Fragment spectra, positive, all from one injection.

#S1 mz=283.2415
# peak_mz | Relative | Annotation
95.086 | 10.9 | C7H11+
109.101 | 7.8 | C8H13+
119.085 | 6.9 | C9H11+
135.117 | 7.9 | C10H15+
145.101 | 8.1 | C11H13+
147.116 | 6.8 | C11H15+
149.132 | 7.3 | C11H17+
159.117 | 7.1 | C12H15+
173.132 | 12.1 | C13H17+
175.148 | 7.0 | C13H19+
187.148 | 9.2 | C14H19+ (loss of C7H12)
189.164 | 9.9 | C14H21+ (loss of C7H10)
201.164 | 9.1 | C15H21+ (loss of C6H10)
283.242 | 100.0 | precursor
-> Composition C21H31+; not identified further. (p = 0.95). Elutes at 6.6 min.
Candidates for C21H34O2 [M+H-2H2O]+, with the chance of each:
- C=CC1CCC2C3C(O)CC4CC(O)CCC4(C)C3CCC12C, p=0.16
- C=CC1CCC2C3CCC4CC(O)CCC4(C)C3CC(O)C12C, p=0.09
- other, p=0.75

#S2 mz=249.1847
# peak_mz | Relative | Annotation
81.070 | 22.7 | C6H9+
93.070 | 33.8 | C7H9+
95.086 | 26.2 | C7H11+
107.086 | 32.5 | C8H11+
109.101 | 16.2 | C8H13+
119.085 | 18.4 | C9H11+
121.101 | 27.6 | C9H13+
133.101 | 21.8 | C10H13+
135.117 | 58.4 | C10H15+
189.164 | 32.2 | C14H21+ (loss of C2H4O2)
193.123 | 8.1 | C12H17O2+ (loss of C4H8)
213.164 | 15.8 | C16H21+ (loss of 2 H2O)
231.174 | 15.1 | C16H23O+ (loss of H2O)
249.185 | 100.0 | precursor
-> Composition C16H25O2+; not identified further. (p = 1.00). Elutes at 6.6 min.

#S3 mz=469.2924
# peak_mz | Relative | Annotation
57.034 | 6.7 | C3H5O+
83.086 | 4.9 | C6H11+
97.101 | 6.4 | C7H13+
98.984 | 43.8 | H4O4P+
155.010 | 100.0 | C3H8O5P+
173.021 | 13.2 | C3H10O6P+
229.047 | 9.3 | C6H14O7P+
-> Lipid LPG O-16:1 (C22H45O8P, [M+H]+); chains and positions are not fixed. (p = 0.93). Elutes at 6.6 min.

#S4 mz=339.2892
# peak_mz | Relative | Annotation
55.055 | 19.2 | C4H7+
57.070 | 16.6 | C4H9+
67.055 | 22.4 | C5H7+
69.070 | 19.5 | C5H9+
81.070 | 21.0 | C6H9+
83.086 | 28.8 | C6H11+
93.070 | 6.7 | C7H9+
95.085 | 27.5 | C7H11+
97.101 | 19.0 | C7H13+
109.101 | 7.0 | C8H13+
111.117 | 5.0 | C8H15+
121.101 | 7.2 | C9H13+
135.117 | 6.4 | C10H15+
339.290 | 100.0 | precursor
-> Likely formula C21H40O4 ([M+H-H2O]+, ion C21H39O3+). (p = 0.97). Elutes at 6.7 min.

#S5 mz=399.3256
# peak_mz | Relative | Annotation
81.070 | 34.3 | C6H9+
95.085 | 47.1 | C7H11+
107.085 | 27.8 | C8H11+
109.101 | 28.3 | C8H13+
119.085 | 24.3 | C9H11+
121.101 | 25.3 | C9H13+
135.117 | 42.1 | C10H15+
147.117 | 32.2 | C11H15+
149.132 | 26.3 | C11H17+
161.132 | 48.1 | C12H17+
175.148 | 26.6 | C13H19+
201.164 | 23.7 | C15H21+
215.179 | 24.2 | C16H23+
399.325 | 100.0 | precursor
-> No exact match. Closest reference: ChenoDeoxyCholic acid, CC(CCC(=O)O)C1CCC2C3C(O)CC4CC(O)CCC4(C)C3CCC12C ([M+H-2H2O]+ 357.2788), shifted by +42.0470 (+C3H6). That gives C27H43O2+. Elutes at 6.7 min.

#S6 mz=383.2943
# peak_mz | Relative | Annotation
69.070 | 6.2 | C5H9+
95.086 | 9.3 | C7H11+
119.086 | 10.5 | C9H11+
121.101 | 9.2 | C9H13+
131.048 | 6.3 | 
135.117 | 7.5 | C10H15+
147.117 | 6.1 | C11H15+
161.132 | 9.7 | C12H17+
175.147 | 10.9 | C13H19+
187.148 | 8.3 | C14H19+
203.179 | 6.8 | C15H23+
227.180 | 6.5 | C17H23+
241.197 | 7.3 | 
383.294 | 100.0 | precursor
-> Composition C26H39O2+; not identified further. Likely class: Steroids and steroid derivatives. (p = 0.96). Elutes at 6.7 min.
Candidates, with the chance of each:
- CC=C1C(O)C2C(CCC3(C)C(C(C)CCC(=O)O)CCC23)C2(C)CCC(O)CC12 as [M+H-2H2O]+, p=0.06
- C#CC(=O)CCC(C)C1CCC2C3C(O)CC4CC(O)CCC4(C)C3CCC12C as [M+H-H2O]+, p=0.04
- CC(=O)OC1CCC2(C)C(CCC3C2CCC2(C)C(C(C)CCC(=O)O)CCC32)C1 as [M+H-2H2O]+, p=0.04
- other, p=0.86

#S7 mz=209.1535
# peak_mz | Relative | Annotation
69.070 | 13.8 | C5H9+
81.070 | 32.7 | C6H9+
84.960 | 27.5 | 
93.070 | 28.7 | C7H9+
95.085 | 100.0 | C7H11+
107.085 | 40.0 | C8H11+
109.101 | 29.3 | C8H13+
121.101 | 14.5 | C9H13+ (loss of C4H8O2)
135.081 | 6.8 | C9H11O+ (loss of C4H10O)
149.132 | 99.7 | C11H17+ (loss of C2H4O2)
163.148 | 7.2 | C12H19+ (loss of CH2O2)
173.132 | 26.0 | C13H17+ (loss of 2 H2O)
191.143 | 45.2 | C13H19O+ (loss of H2O)
209.154 | 42.2 | precursor
-> Composition C13H21O2+; not identified further. (p = 1.00). Elutes at 6.7 min.

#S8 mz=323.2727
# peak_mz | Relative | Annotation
81.070 | 8.3 | C6H9+
95.085 | 9.7 | C7H11+
107.085 | 6.7 | C8H11+
109.101 | 6.6 | C8H13+
135.117 | 6.1 | C10H15+
147.117 | 5.8 | C11H15+
159.117 | 7.7 | C12H15+
161.132 | 6.9 | C12H17+
187.148 | 8.4 | C14H19+
199.148 | 6.1 | C15H19+
213.164 | 15.0 | C16H21+
227.179 | 10.4 | C17H23+ (loss of C7H12)
241.194 | 5.7 | C18H25+ (loss of C6H10)
323.273 | 100.0 | precursor
-> Composition C24H35+; not identified further. (p = 0.94). Elutes at 6.7 min.

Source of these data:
Organism or sample type: Rattus
Acquired on: Q Exactive
Preparation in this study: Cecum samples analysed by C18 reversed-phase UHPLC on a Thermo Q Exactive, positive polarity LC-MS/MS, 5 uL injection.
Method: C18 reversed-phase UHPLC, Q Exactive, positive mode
Material: cecum
Dataset: SEED - Rat Cecum
